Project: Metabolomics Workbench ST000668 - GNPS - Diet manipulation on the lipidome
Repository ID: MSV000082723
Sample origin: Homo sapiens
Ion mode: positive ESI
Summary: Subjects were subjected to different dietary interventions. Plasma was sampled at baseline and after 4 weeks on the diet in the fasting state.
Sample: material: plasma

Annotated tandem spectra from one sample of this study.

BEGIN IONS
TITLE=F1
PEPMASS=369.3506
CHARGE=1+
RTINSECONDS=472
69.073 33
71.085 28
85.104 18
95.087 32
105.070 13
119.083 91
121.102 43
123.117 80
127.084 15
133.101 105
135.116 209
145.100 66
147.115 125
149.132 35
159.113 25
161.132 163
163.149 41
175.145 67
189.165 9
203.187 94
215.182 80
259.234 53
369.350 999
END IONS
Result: Composition C27H45+; not identified further. Possibly formed in the source. Estimated probability 0.99.
Assigned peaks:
369.350 precursor
163.149 C12H19+
161.132 C12H17+
149.132 C11H17+
145.100 C11H13+
135.116 C10H15+
133.101 C10H13+
123.117 C9H15+
121.102 C9H13+
105.070 C8H9+
71.085 C5H11+

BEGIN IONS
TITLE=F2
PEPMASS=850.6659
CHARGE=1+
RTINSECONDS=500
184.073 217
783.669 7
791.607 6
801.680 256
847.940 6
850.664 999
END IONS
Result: Level 3: PC O-42:5 | C50H92NO7P | [M+H]+.
Assigned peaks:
850.664 precursor
184.073 C5H15NO4P+

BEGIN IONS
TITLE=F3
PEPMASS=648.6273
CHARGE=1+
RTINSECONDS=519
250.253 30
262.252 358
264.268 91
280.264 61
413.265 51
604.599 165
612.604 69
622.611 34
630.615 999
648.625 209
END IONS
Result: Composition C42H82NO3+; not identified further. Estimated probability 1.00.
Assigned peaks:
648.625 precursor
630.615 C42H80NO2+ loss of H2O
612.604 C42H78NO+ loss of 2 H2O
604.599 C40H78NO2+ loss of C2H4O
280.264 C18H34NO+
264.268 C18H34N+
262.252 C18H32N+

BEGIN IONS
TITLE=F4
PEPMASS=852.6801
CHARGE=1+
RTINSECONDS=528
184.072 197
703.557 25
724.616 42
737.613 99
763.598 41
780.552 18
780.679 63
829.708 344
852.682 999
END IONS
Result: ether phosphatidylcholine; PC O-42:4; C50H94NO7P; [M+H]+.
Assigned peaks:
852.682 precursor
763.598 C46H84O6P+ loss of C4H11NO
703.557 C40H80O7P+
184.072 C5H15NO4P+

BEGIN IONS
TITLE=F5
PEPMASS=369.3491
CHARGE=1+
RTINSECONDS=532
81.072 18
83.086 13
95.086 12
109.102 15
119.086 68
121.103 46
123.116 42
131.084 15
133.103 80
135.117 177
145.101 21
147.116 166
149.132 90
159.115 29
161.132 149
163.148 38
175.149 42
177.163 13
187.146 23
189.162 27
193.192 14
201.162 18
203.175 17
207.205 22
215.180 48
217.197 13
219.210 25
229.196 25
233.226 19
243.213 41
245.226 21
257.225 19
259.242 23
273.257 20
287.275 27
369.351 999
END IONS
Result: Composition C27H45+; not identified further. Class: Steroids and steroid derivatives. Possibly formed in the source. Estimated probability 1.00.
Assigned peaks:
369.351 precursor
273.257 C20H33+ loss of C7H12
259.242 C19H31+
257.225 C19H29+
245.226 C18H29+
233.226 C17H29+
229.196 C17H25+
219.210 C16H27+
215.180 C16H23+
201.162 C15H21+
189.162 C14H21+
177.163 C13H21+
175.149 C13H19+
163.148 C12H19+
161.132 C12H17+
149.132 C11H17+
147.116 C11H15+
145.101 C11H13+
135.117 C10H15+
123.116 C9H15+
119.086 C9H11+
95.086 C7H11+
83.086 C6H11+

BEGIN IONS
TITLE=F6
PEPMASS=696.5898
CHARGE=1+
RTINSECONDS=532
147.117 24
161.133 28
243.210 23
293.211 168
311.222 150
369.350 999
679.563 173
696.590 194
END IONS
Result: C45H78NO4+; most likely C45H74O4 as [M+NH4]+. No structure assigned. Class: Steroids and steroid derivatives. Estimated probability 0.99.
Assigned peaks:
696.590 precursor
679.563 C45H75O4+ loss of NH3
369.350 C27H45+
311.222 C18H31O4+
293.211 C18H29O3+

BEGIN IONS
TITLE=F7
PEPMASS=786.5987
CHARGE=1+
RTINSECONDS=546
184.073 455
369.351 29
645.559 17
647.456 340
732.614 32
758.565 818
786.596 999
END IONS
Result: PC 36:2, C44H84NO8P, [M+H]+; phosphatidylcholine by its class-specific fragments.
Assigned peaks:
786.596 precursor
758.565 C42H81NO8P+ loss of C2H4
184.073 C5H15NO4P+

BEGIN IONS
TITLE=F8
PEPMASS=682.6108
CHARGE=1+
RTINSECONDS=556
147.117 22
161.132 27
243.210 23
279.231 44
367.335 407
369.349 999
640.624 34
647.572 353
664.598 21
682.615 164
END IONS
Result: Composition C45H80NO3+; not identified further. Estimated probability 1.00.
Assigned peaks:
682.615 precursor
647.572 C45H75O2+ loss of H2O + NH3
369.349 C27H45+
367.335 C27H43+
279.231 C18H31O2+
